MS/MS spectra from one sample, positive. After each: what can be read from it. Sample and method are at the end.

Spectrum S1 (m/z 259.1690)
strong (>30%): 131.0851 [C10H11+] 157.1008 [C12H13+] 259.1693 [precursor]
medium (5-30%): 67.0546 [C5H7+] 79.0542 [C6H7+] 91.0542 [C7H7+] 93.0700 [C7H9+] 104.1067 105.0698 [C8H9+] 117.0698 [C9H9+] 129.0695 [C10H9+] 143.0856 [C11H11+] 145.1011 [C11H13+] 159.1167 [C12H15+] 171.1166 [C13H15+] 181.1007 [C14H13+] 199.1115 [C14H15O+] 199.1482 [C15H19+] 213.1274 [C15H17O+] 213.1624 223.1479 [C17H19+] 241.1582 [C17H21O+]
-> Composition C17H23O2+; not identified further. (p = 1.00). Eluted at 4.5 min.

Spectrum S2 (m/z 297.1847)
strong (>30%): 279.1736 [C20H23O+] 297.1848 [precursor]
medium (5-30%): 67.0545 [C5H7+] 81.0700 [C6H9+] 105.0697 [C8H9+] 117.0695 [C9H9+] 129.0696 [C10H9+] 143.0856 [C11H11+] 155.0853 [C12H11+] 157.1009 [C12H13+] 167.0853 [C13H11+] 169.1012 [C13H13+] 171.1165 [C13H15+] 181.1014 [C14H13+] 183.1168 [C14H15+] 195.1164 [C15H15+] 197.1325 [C15H17+] 209.1324 [C16H17+] 213.1275 [C15H17O+] 237.1640 [C18H21+] 251.1787 [C19H23+] 261.1639 [C20H21+]
-> The ion is best explained as C20H25O2+. Eluted at 4.5 min.

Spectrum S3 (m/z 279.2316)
strong (>30%): 67.0546 [C5H7+] 81.0700 [C6H9+] 95.0856 [C7H11+] 279.2303 [precursor]
medium (5-30%): 79.0543 [C6H7+] 86.0966 91.0542 [C7H7+] 93.0698 [C7H9+] 105.0698 [C8H9+] 109.1013 [C8H13+] 113.0596 [C6H9O2+] 114.0632 117.0697 [C9H9+] 120.0807 121.1013 [C9H13+] 123.1166 [C9H15+] 135.1170 [C10H15+] 137.1324 [C10H17+] 147.1167 [C11H15+] 149.0234 159.1169 234.1353
-> Level 4: C18H31O2+. Eluted at 4.6 min.

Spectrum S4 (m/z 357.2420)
strong (>30%): 57.0340 [C3H5O+] 67.0546 [C5H7+] 79.0544 [C6H7+] 81.0700 [C6H9+] 91.0542 [C7H7+] 93.0699 [C7H9+] 95.0855 [C7H11+] 105.0698 [C8H9+] 107.0855 [C8H11+] 117.0698 [C9H9+] 119.0854 [C9H11+] 129.0547 [C6H9O3+] 129.0697 [C10H9+] 131.0855 [C10H11+] 133.1010 [C10H13+] 143.0854 [C11H11+] 145.1011 [C11H13+] 157.1011 [C12H13+] 171.1167 [C13H15+] 199.1481 [C15H19+] 265.1954 [C20H25+] 357.2431 [precursor]
-> Composition C23H33O3+; not identified further. (p = 1.00). Eluted at 4.7 min.

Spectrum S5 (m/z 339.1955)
strong (>30%): 105.0700 [C8H9+] 321.1848 [C22H25O2+] 339.1947 [precursor]
medium (5-30%): 79.0544 [C6H7+] 91.0540 [C7H7+] 93.0699 [C7H9+] 107.0854 [C8H11+] 109.0649 [C7H9O+] 117.0698 [C9H9+] 129.0699 [C10H9+] 131.0851 [C10H11+] 143.0855 [C11H11+] 145.1009 [C11H13+] 169.1003 [C13H13+] 183.1169 [C14H15+] 195.1171 [C15H15+] 209.1326 [C16H17+] 223.1482 [C17H19+] 225.1282 [C16H17O+] 303.1748 [C22H23O+] 311.0666 321.2519
-> Composition C22H27O3+; not identified further. (p = 1.00). Eluted at 4.7 min.

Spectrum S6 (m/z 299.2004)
strong (>30%): 299.2008 [precursor]
medium (5-30%): 79.0546 [C6H7+] 91.0542 [C7H7+] 93.0697 [C7H9+] 95.0856 [C7H11+] 105.0699 [C8H9+] 117.0701 [C9H9+] 129.0698 [C10H9+] 131.0856 [C10H11+] 143.0856 [C11H11+] 145.1012 [C11H13+] 155.0856 [C12H11+] 157.1012 [C12H13+] 159.1168 [C12H15+] 169.1010 [C13H13+] 171.1171 [C13H15+] 183.1169 [C14H15+] 185.1325 [C14H17+] 197.1322 [C15H17+] 239.1791 [C18H23+] 263.1791 [C20H23+] 281.1903 [C20H25O+]
-> Composition C20H27O2+; not identified further. (p = 1.00). Eluted at 4.8 min.

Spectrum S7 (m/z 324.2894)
strong (>30%): 60.0448 [C2H6NO+] 69.0701 [C5H9+] 81.0700 [C6H9+] 93.0698 [C7H9+] 95.0854 [C7H11+] 107.0854 [C8H11+] 109.1011 [C8H13+] 121.1011 [C9H13+] 145.1010 [C11H13+] 306.2790 [C20H36NO+] 324.2893 [precursor]
medium (5-30%): 67.0545 [C5H7+] 79.0542 [C6H7+] 83.0856 [C6H11+] 105.0698 [C8H9+] 119.0854 [C9H11+] 131.0855 [C10H11+] 133.1012 [C10H13+] 159.1164 [C12H15+] 173.1327 [C13H17+] 179.1796 [C13H23+] 271.2417 [C20H31+]
-> Composition C20H38NO2+; not identified further. (p = 1.00). Eluted at 4.8 min.

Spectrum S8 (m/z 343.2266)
strong (>30%): 91.0542 [C7H7+] 93.0699 [C7H9+] 97.0647 [C6H9O+] 117.0697 [C9H9+] 131.0855 [C10H11+] 145.1011 [C11H13+] 169.1011 [C13H13+] 307.2053 [C22H27O+] 325.2155 [C22H29O2+] 343.2280 [precursor]
medium (5-30%): 67.0546 [C5H7+] 69.0702 [C5H9+] 79.0544 [C6H7+] 81.0700 [C6H9+] 95.0855 [C7H11+] 105.0698 [C8H9+] 119.0854 [C9H11+] 129.0697 [C10H9+] 143.0855 [C11H11+] 157.1013 [C12H13+] 171.1166 [C13H15+] 173.1324 [C13H17+]
-> Composition C22H31O3+; not identified further. (p = 1.00). Eluted at 4.8 min.

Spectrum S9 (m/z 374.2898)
strong (>30%): 85.0284 [C4H5O2+] 374.2886 [precursor]
medium (5-30%): 60.0811 [C3H10N+] 67.0544 [C5H7+] 79.0545 [C6H7+] 81.0702 [C6H9+] 86.0965 [C5H12N+] 93.0699 [C7H9+] 95.0487 [C6H7O+] 104.1069 [C5H14NO+] 109.0646 [C7H9O+] 131.0857 [C10H11+] 133.1010 [C10H13+] 143.0856 [C11H11+] 144.1018 [C7H14NO2+] 145.0491 [C6H9O4+] 173.1333 [C13H17+] 184.0736 [C9H12O4+•] 197.0966 216.1027 346.9113 356.1928
-> [M+H]+ of CAR 13:0;O, C20H39NO5 (rule-based lipid annotation). Eluted at 4.9 min.

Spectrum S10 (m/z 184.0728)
strong (>30%): 86.0965 [C5H12N+] 124.9997 [C2H6O4P+] 184.0732 [precursor]
medium (5-30%): 60.0812 [C3H10N+]
weak (<5%): 98.9842 [H4O4P+] 104.1063 156.0895
-> Composition C5H15NO4P+; not identified further. (p = 1.00). Eluted at 4.9 min.

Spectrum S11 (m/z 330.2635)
strong (>30%): 85.0284 [C4H5O2+] 330.2637 [precursor]
medium (5-30%): 60.0812 [C3H10N+] 169.1582 [C11H21O+] 271.1902 [C15H27O4+]
weak (<5%): 57.0703 71.0858 85.1012 144.1015
-> acylcarnitine; CAR 11:0; C18H35NO4; [M+H]+. Eluted at 5.0 min.

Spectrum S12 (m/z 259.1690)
strong (>30%): 259.1692 [precursor]
medium (5-30%): 79.0543 [C6H7+] 81.0700 [C6H9+] 91.0541 [C7H7+] 93.0698 [C7H9+] 105.0696 [C8H9+] 117.0697 [C9H9+] 129.0697 [C10H9+] 131.0854 [C10H11+] 143.0853 [C11H11+] 145.1010 [C11H13+] 157.1013 [C12H13+] 159.1167 [C12H15+] 171.1168 [C13H15+] 181.1013 [C14H13+] 197.1324 [C15H17+] 199.1113 [C14H15O+] 199.1479 [C15H19+] 213.1283 [C15H17O+] 213.1636 [C16H21+] 223.1479 [C17H19+] 241.1586 [C17H21O+]
-> Composition C17H23O2+; not identified further. (p = 1.00). Eluted at 5.0 min.

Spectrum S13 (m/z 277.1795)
strong (>30%): 137.0597 [C8H9O2+]
medium (5-30%): 81.0700 [C6H9+] 93.0698 [C7H9+] 109.0647 [C7H9O+] 111.0440 [C6H7O2+] 135.1166 [C10H15+] 147.1165 [C11H15+] 161.0961 [C11H13O+]
weak (<5%): 67.0545 [C5H7+] 79.0542 95.0855 [C7H11+] 107.0855 [C8H11+] 119.0854 121.1012 [C9H13+] 125.0597 133.1012 [C10H13+] 163.1115 175.1117 [C12H15O+] 203.1792 231.1742 [C16H23O+] 249.1846 277.1803 [precursor]
-> Composition C17H25O3+; not identified further. (p = 1.00). Eluted at 5.0 min.

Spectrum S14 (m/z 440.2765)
strong (>30%): 104.1069 [C5H14NO+] 184.0733 [C5H15NO4P+]
medium (5-30%): 60.0812 [C3H10N+] 86.0965 [C5H12N+] 124.9997 [C2H6O4P+] 422.2669 [C20H41NO6P+] 440.2766 [precursor]
weak (<5%): 257.2110 [C15H29O3+]
-> lysophosphatidylcholine; LPC 12:0; C20H42NO7P; [M+H]+. Branching and the place of the chain on the backbone are not determined. Eluted at 5.1 min.

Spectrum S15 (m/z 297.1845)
strong (>30%): 297.1849 [precursor]
medium (5-30%): 55.0547 [C4H7+] 69.0702 [C5H9+] 81.0699 [C6H9+] 83.0856 [C6H11+] 93.0698 [C7H9+] 95.0855 [C7H11+] 107.0854 [C8H11+] 143.0854 [C11H11+] 145.1010 [C11H13+] 155.0855 [C12H11+] 167.0860 [C13H11+] 169.1017 [C13H13+] 181.1008 [C14H13+] 183.1171 [C14H15+] 195.1169 [C15H15+] 209.1326 [C16H17+] 235.1489 [C18H19+] 237.1638 [C18H21+] 261.1643 [C20H21+] 279.1742 [C20H23O+] 279.2319
-> Composition C20H25O2+; not identified further. (p = 0.99). Eluted at 5.2 min.

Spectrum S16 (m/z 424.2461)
strong (>30%): 283.2269 [C17H31O3+]
medium (5-30%): 62.0605 [C2H8NO+] 67.0547 [C5H7+] 69.0705 [C5H9+] 83.0861 [C6H11+] 95.0856 [C7H11+] 97.1014 [C7H13+] 109.1016 [C8H13+] 121.0289 [C7H5O2+] 209.1907 [C14H25O+] 252.2334
weak (<5%): 55.0550 81.0702 [C6H9+] 93.0701 104.1072 121.1011 [C9H13+] 135.1168 155.0114 177.0662 178.0696 191.1792 361.0443
-> Lipid: LPE 14:1 (C19H38NO7P, [M+H]+). The chain is known only by its carbons and double bonds. Eluted at 5.2 min.

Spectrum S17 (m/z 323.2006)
strong (>30%): 323.2004 [precursor]
medium (5-30%): 81.0702 [C6H9+] 91.0543 [C7H7+] 93.0699 [C7H9+] 117.0697 [C9H9+] 119.0861 [C9H11+] 129.0704 [C10H9+] 131.0857 [C10H11+] 143.0852 [C11H11+] 155.0858 [C12H11+] 167.0856 [C13H11+] 169.1017 [C13H13+] 171.1168 [C13H15+] 181.1013 [C14H13+] 195.1162 [C15H15+] 207.1171 [C16H15+] 209.1323 [C16H17+] 221.1328 [C17H17+] 261.1641 [C20H21+] 263.1797 [C20H23+] 287.1794 [C22H23+] 305.1903 [C22H25O+]
-> Composition C22H27O2+; not identified further. (p = 1.00). Eluted at 5.3 min.

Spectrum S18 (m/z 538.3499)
strong (>30%): 104.1070 [C5H14NO+] 184.0734 [C5H15NO4P+]
medium (5-30%): 86.0965 [C5H12N+] 124.9999 [C2H6O4P+] 520.3400 [C26H51NO7P+]
weak (<5%): 60.0812 65.9186 79.0544 [C6H7+] 86.0922 129.1018 216.1344
-> [M+H]+ of LPC 18:1;O, C26H52NO8P. (p = 0.90). Eluted at 5.3 min.

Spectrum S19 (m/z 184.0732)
strong (>30%): 86.0965 [C5H12N+] 124.9998 [C2H6O4P+] 184.0733 [precursor]
medium (5-30%): 57.0704 [C4H9+] 60.0812 [C3H10N+]
weak (<5%): 58.0737 67.0546 71.0732 71.0858 [C5H11+] 72.0891 81.0701 85.1012 95.0854 96.0888 98.9840 104.1071 142.0730
-> Composition C5H15NO4P+; not identified further. Possibly formed in the source. (p = 1.00). Eluted at 5.3 min.

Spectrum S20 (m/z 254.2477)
strong (>30%): 254.2479 [precursor]
medium (5-30%): 55.0547 [C4H7+] 56.0500 [C3H6N+] 67.0546 [C5H7+] 69.0702 [C5H9+] 79.0544 [C6H7+] 81.0700 [C6H9+] 83.0857 [C6H11+] 93.0699 [C7H9+] 95.0855 [C7H11+] 224.2374 [C15H30N+] 236.2374 [C16H30N+]
weak (<5%): 57.0703 [C4H9+] 58.0292 [C2H4NO+] 71.0859 [C5H11+] 82.0653 [C5H8N+] 86.0601 [C4H8NO+] 96.0808 [C6H10N+] 97.1012 [C7H13+] 107.0855 [C8H11+] 109.1012 [C8H13+] 121.1012 [C9H13+]
-> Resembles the [M+H-H2O]+ spectrum of SPB 18:1;O2 (m/z 282.2791); the precursor differs by -C2H4. That gives C16H32NO+. Treat the relationship as a lead only. Eluted at 5.3 min.

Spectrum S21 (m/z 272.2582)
strong (>30%): 254.2479 [C16H32NO+]
medium (5-30%): 55.0547 [C4H7+] 56.0500 [C3H6N+] 67.0545 [C5H7+] 69.0702 [C5H9+] 81.0700 [C6H9+] 83.0856 [C6H11+] 93.0698 [C7H9+] 95.0856 [C7H11+] 224.2375 [C15H30N+] 236.2372 [C16H30N+]
weak (<5%): 57.0704 [C4H9+] 60.0448 [C2H6NO+] 71.0859 [C5H11+] 79.0545 [C6H7+] 82.0653 [C5H8N+] 97.1013 [C7H13+] 107.0855 [C8H11+] 109.1012 [C8H13+] 121.1011 [C9H13+] 135.1167 [C10H15+]
-> Level 3: related to SPB 17:1;O2, with -CH2 (-14.0157 Da). Formula C16H33NO2, [M+H]+. Reads as one CH2 fewer (demethylated form or lower homolog). Eluted at 5.3 min.

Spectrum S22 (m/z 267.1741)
strong (>30%): 267.1746 [precursor]
medium (5-30%): 129.0698 [C10H9+] 141.0698 [C11H9+] 167.0858 [C13H11+] 169.1011 [C13H13+] 207.1168 [C16H15+] 207.1749 223.1482 [C17H19+] 249.1639 [C19H21+]
weak (<5%): 57.0342 [C3H5O+] 57.0706 [C4H9+] 67.0547 [C5H7+] 81.0701 [C6H9+] 91.0542 [C7H7+] 95.0854 [C7H11+] 119.0860 [C9H11+] 143.8332 155.0856 [C12H11+] 171.1179 181.1018 [C14H13+] 183.1174 [C14H15+] 221.1333 [C17H17+]
-> Composition C19H23O+; not identified further. (p = 0.99). Eluted at 5.4 min.

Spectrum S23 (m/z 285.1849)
strong (>30%): 57.0704 [C4H9+] 71.0859 [C5H11+] 285.1852 [precursor]
medium (5-30%): 57.0340 [C3H5O+] 69.0703 [C5H9+] 81.0700 [C6H9+] 85.1013 [C6H13+] 91.0542 [C7H7+] 93.0700 [C7H9+] 95.0855 [C7H11+] 117.0697 [C9H9+] 119.0858 [C9H11+] 129.0697 [C10H9+] 131.0853 [C10H11+] 143.0860 [C11H11+] 157.1011 [C12H13+] 171.1172 [C13H15+] 183.1167 [C14H15+] 223.1479 [C17H19+] 225.1629 [C17H21+] 249.1639 [C19H21+] 267.1750 [C19H23O+]
-> Composition C19H25O2+; not identified further. (p = 0.99). Eluted at 5.4 min.

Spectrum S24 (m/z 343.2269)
strong (>30%): 85.0285 [C4H5O2+]
medium (5-30%): 60.0812 285.2060
weak (<5%): 144.1019 178.0863 183.1742
-> Composition C22H31O3+; not identified further. This ion alone may not settle the call. (p = 0.93). Eluted at 5.4 min.

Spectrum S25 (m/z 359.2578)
strong (>30%): 57.0340 [C3H5O+] 67.0546 [C5H7+] 79.0544 [C6H7+] 81.0700 [C6H9+] 91.0543 [C7H7+] 93.0699 [C7H9+] 95.0855 [C7H11+] 105.0699 [C8H9+] 107.0855 [C8H11+] 117.0698 [C9H9+] 119.0855 [C9H11+] 129.0546 [C6H9O3+] 131.0855 [C10H11+] 133.1011 [C10H13+] 145.1012 [C11H13+] 359.2584 [precursor]
medium (5-30%): 55.0547 [C4H7+] 69.0702 [C5H9+] 109.1012 [C8H13+] 121.1011 [C9H13+] 129.0695 [C10H9+] 159.1169 [C12H15+]
-> Composition C23H35O3+; not identified further. (p = 1.00). Eluted at 5.4 min.

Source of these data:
Source given for the study: environmental samples
Acquired on: Q Exactive
Method: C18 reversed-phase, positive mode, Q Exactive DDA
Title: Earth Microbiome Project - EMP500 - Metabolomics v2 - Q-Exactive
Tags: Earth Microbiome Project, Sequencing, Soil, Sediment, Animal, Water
